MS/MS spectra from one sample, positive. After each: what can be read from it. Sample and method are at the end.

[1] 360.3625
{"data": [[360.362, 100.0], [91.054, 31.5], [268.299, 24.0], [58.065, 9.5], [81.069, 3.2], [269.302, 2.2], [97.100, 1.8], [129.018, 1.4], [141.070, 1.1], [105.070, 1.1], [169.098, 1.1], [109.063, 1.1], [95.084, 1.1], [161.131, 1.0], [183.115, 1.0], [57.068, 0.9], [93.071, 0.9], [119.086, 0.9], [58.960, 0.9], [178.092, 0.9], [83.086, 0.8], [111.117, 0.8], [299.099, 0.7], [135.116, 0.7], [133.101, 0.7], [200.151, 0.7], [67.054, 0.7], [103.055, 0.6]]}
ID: Peaks explained: 268.299 C18H38N+, 91.054 C7H7+, 81.069 C6H9+, 58.065 C3H8N+. [M]+ of C25H46N: Cetalkonium, CCCCCCCCCCCCCCCC[N+](C)(C)Cc1ccccc1, or an isomer much like it. Class: Benzene and substituted derivatives. Estimated probability 0.93.
Ranked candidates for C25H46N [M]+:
- Cetalkonium, CCCCCCCCCCCCCCCC[N+](C)(C)Cc1ccccc1: 93%
- other: 7%

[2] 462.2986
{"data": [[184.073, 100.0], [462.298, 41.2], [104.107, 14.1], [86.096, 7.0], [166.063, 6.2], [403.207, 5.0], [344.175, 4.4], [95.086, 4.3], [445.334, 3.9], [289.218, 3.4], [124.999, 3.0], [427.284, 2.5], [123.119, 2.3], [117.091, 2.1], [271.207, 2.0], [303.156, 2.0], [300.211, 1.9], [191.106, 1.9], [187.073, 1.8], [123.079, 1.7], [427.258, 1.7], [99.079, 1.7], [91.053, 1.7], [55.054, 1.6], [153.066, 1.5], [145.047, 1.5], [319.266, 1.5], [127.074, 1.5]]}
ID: Fragments: 184.073 C5H15NO4P+, 104.107 C5H14NO+, 86.096 C5H12N+. The ion is C23H45NO6P+. Estimated probability 0.91.

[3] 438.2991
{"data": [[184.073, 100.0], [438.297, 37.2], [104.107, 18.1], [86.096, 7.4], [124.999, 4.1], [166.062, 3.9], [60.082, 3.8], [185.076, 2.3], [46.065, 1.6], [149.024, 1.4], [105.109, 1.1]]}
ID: Main product ions: 184.073 C5H15NO4P+, 124.999 C2H6O4P+, 104.107 C5H14NO+, 86.096 C5H12N+. Ion C21H45NO6P+, likely [M+H]+ of C21H44NO6P; structure open. Estimated probability 0.96.

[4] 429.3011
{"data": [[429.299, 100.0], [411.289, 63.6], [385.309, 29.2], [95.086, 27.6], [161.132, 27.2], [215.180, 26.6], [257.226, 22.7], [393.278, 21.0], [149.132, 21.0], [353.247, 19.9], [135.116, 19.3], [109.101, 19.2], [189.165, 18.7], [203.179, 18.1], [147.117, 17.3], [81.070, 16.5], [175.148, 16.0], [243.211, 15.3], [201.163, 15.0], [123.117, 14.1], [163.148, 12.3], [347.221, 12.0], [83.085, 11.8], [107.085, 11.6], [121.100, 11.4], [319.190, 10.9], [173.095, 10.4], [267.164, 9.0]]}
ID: Fragments: 411.289 C27H39O3+, 385.309 C26H41O2+, 257.226 C19H29+, 215.180 C16H23+, 161.132 C12H17+, 95.086 C7H11+. The ion is C27H41O4+. Class: Steroids and steroid derivatives. Estimated probability 0.98.

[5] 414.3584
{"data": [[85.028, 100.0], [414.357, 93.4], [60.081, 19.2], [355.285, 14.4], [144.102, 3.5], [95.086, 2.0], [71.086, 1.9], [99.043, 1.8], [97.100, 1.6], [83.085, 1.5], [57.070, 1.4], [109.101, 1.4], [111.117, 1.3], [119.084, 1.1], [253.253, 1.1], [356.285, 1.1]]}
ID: Assigned ions: 355.285 C21H39O4+, 85.028 C4H5O2+, 60.081 C3H10N+. Fragments are those of a acylcarnitine. Mass fits CAR 17:0, C24H47NO4, as [M+H]+. The spectrum gives chain length, not branching or attachment site.

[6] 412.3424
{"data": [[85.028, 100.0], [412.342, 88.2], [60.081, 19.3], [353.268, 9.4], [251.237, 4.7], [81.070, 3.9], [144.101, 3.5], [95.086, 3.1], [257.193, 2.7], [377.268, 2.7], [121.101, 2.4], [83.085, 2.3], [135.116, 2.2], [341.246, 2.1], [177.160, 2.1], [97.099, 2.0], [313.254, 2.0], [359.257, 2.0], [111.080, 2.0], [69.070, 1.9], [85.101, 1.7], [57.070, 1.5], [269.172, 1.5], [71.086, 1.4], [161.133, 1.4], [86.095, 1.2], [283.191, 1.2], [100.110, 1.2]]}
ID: Main product ions: 353.268 C21H37O4+, 85.028 C4H5O2+, 60.081 C3H10N+. [M+H]+ of CAR 17:1, C24H45NO4 (rule-based lipid annotation).

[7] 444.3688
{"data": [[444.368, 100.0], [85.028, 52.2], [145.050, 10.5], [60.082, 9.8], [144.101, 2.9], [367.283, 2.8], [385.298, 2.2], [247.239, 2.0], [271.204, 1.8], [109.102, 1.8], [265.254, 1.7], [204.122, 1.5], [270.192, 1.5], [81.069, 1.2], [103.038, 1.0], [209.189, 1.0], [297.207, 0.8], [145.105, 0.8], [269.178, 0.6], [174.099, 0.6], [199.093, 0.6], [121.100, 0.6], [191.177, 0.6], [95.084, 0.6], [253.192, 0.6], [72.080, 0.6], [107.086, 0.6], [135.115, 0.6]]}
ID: Assigned ions: 145.050 C6H9O4+, 144.101 C7H14NO2+, 85.028 C4H5O2+, 60.082 C3H10N+. Lipid: CAR 18:0;O (C25H49NO5, [M+H]+).

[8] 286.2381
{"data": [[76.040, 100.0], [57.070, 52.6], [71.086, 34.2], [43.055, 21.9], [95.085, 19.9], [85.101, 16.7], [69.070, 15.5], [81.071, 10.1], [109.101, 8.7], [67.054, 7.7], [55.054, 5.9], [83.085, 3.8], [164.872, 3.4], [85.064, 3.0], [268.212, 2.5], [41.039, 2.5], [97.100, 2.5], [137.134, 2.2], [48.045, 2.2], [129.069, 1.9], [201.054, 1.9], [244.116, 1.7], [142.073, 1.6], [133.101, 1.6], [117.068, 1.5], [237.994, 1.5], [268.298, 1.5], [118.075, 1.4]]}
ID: Fragments: 95.085 C7H11+, 76.040 C2H6NO2+, 71.086 C5H11+, 57.070 C4H9+. [M+H]+ of Gly-C14:0 (C16H31NO3); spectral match. CCCCCCCCCCCCCC(=O)NCC(=O)O Chain, branch and double-bond positions are not determined. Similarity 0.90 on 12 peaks.

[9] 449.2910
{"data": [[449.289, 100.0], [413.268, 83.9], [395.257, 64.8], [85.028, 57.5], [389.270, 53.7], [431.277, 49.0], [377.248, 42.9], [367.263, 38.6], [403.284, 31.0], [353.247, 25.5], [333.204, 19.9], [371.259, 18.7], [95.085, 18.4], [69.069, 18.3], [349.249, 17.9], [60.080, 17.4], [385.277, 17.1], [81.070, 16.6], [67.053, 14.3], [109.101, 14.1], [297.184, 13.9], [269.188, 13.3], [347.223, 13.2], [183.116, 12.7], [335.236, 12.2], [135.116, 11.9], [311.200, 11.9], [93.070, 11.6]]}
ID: Best ion formula, uncertain: C26H41O6+. Another ion of the same compound would help confirm this. Estimated probability 0.81.

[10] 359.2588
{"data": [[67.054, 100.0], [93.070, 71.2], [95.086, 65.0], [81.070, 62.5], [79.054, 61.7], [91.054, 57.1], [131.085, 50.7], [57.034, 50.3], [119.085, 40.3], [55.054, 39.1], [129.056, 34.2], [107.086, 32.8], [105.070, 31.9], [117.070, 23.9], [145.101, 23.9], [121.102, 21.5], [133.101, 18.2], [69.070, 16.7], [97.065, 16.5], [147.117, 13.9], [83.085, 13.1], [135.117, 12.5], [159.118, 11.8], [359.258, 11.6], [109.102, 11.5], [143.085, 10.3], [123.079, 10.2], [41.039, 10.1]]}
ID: Fragments: 95.086 C7H11+, 93.070 C7H9+, 81.070 C6H9+, 67.054 C5H7+. The ion is C23H35O3+. Estimated probability 1.00.

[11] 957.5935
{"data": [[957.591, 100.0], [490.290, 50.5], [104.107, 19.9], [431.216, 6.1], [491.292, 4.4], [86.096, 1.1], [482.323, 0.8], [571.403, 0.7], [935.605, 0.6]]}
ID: Fragment formulas: 490.290 C22H46NNaO7P+, 104.107 C5H14NO+. The ion is C44H92N2NaO14P2+. Estimated probability 0.95.

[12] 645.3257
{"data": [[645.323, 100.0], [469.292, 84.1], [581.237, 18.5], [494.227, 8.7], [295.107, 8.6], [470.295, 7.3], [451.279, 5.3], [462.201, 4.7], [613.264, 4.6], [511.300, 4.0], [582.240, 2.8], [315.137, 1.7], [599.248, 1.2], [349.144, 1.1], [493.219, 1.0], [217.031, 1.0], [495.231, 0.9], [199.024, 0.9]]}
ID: Fragment formulas: 469.292 C27H42NaO5+, 451.279 C27H40NaO4+. Ion C33H50NaO11+, likely [M+Na]+ of C33H50O11; structure open. Estimated probability 0.95.

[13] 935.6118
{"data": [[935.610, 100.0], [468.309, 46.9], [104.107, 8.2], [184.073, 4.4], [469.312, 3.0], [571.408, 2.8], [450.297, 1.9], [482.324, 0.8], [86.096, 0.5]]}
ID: Peaks explained: 184.073 C5H15NO4P+, 104.107 C5H14NO+. The ion is C44H93N2O14P2+. Estimated probability 0.98.

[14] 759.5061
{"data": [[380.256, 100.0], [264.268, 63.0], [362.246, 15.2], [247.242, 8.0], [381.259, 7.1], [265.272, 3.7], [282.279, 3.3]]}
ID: The ion is C36H77N2O10P2+. Class: Organic phosphoric acids and derivatives. Estimated probability 0.98.

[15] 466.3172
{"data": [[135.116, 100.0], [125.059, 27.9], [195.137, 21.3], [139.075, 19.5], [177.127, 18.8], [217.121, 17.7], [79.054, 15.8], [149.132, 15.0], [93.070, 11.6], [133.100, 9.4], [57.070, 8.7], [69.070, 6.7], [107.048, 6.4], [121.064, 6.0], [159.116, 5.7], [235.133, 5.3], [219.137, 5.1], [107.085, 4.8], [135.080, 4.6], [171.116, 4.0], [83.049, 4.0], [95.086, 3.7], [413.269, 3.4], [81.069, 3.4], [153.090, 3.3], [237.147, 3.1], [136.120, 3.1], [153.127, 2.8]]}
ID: Main product ions: 217.121 C14H17O2+, 195.137 C12H19O2+, 177.127 C12H17O+, 139.075 C8H11O2+, 135.116 C10H15+, 125.059 C7H9O2+. The ion is C26H44NO6+. Estimated probability 0.91.

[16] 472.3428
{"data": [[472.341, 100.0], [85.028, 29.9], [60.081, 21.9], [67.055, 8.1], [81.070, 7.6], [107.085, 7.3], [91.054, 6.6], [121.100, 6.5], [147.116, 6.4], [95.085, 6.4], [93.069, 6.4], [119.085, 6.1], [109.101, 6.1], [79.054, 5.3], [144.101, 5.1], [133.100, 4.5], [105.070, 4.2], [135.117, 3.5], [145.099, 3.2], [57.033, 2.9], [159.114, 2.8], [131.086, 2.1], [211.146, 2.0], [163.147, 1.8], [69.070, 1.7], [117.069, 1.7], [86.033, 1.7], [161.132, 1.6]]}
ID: Assigned ions: 107.085 C8H11+, 91.054 C7H7+, 85.028 C4H5O2+, 81.070 C6H9+, 67.055 C5H7+, 60.081 C3H10N+. The ion is C29H46NO4+. Class: Fatty Acyls. Estimated probability 1.00.

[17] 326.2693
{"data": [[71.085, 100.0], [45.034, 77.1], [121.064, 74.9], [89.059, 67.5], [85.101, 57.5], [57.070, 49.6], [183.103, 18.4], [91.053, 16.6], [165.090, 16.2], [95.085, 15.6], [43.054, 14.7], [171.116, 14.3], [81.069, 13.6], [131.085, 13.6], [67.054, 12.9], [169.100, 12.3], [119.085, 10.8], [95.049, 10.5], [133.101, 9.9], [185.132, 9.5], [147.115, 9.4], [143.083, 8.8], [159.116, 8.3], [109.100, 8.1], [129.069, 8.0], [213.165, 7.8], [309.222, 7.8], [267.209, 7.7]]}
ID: Peaks explained: 121.064 C8H9O+, 71.085 C5H11+, 45.034 C2H5O+. Ion C19H36NO3+, likely [M+NH4]+ of C19H32O3; structure open. Estimated probability 0.91.

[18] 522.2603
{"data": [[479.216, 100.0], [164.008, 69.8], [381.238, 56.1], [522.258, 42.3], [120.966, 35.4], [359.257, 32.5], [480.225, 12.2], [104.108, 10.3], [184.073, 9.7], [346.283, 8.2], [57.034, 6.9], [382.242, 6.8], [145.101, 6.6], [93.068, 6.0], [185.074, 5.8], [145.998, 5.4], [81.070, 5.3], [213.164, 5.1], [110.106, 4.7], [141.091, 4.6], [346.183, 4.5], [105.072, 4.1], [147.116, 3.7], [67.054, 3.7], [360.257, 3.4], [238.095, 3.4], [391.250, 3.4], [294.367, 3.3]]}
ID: Main product ions: 479.216 C23H37NaO7P+, 359.257 C23H35O3+, 164.008 C2H8NNaO4P+. The ion is C25H42NNaO7P+. Class: Glycerophospholipids. Estimated probability 0.98.

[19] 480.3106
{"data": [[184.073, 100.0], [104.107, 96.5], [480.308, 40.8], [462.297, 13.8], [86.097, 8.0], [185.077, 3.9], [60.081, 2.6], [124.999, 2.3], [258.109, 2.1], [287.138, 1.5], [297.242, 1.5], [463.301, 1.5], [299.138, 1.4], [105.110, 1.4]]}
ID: Fragment formulas: 462.297 C23H45NO6P+, 184.073 C5H15NO4P+, 104.107 C5H14NO+. lysophosphatidylcholine; LPC 15:1; C23H46NO7P; [M+H]+.

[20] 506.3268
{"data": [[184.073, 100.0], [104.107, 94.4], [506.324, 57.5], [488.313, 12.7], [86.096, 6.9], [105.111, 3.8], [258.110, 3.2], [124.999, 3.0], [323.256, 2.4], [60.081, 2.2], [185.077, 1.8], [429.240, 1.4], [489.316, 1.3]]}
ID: Main product ions: 488.313 C25H47NO6P+, 184.073 C5H15NO4P+, 104.107 C5H14NO+, 86.096 C5H12N+. lysophosphatidylcholine; LPC 17:2; C25H48NO7P; [M+H]+. Double-bond position and branching are not determined.

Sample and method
Organism or sample type: Homo sapiens
Acquired on: 6545 Q-TOF LC/MS
Study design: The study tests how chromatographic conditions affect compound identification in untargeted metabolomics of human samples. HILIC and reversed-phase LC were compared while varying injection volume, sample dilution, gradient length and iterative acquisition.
This injection: dose: 40 uL injection
Title: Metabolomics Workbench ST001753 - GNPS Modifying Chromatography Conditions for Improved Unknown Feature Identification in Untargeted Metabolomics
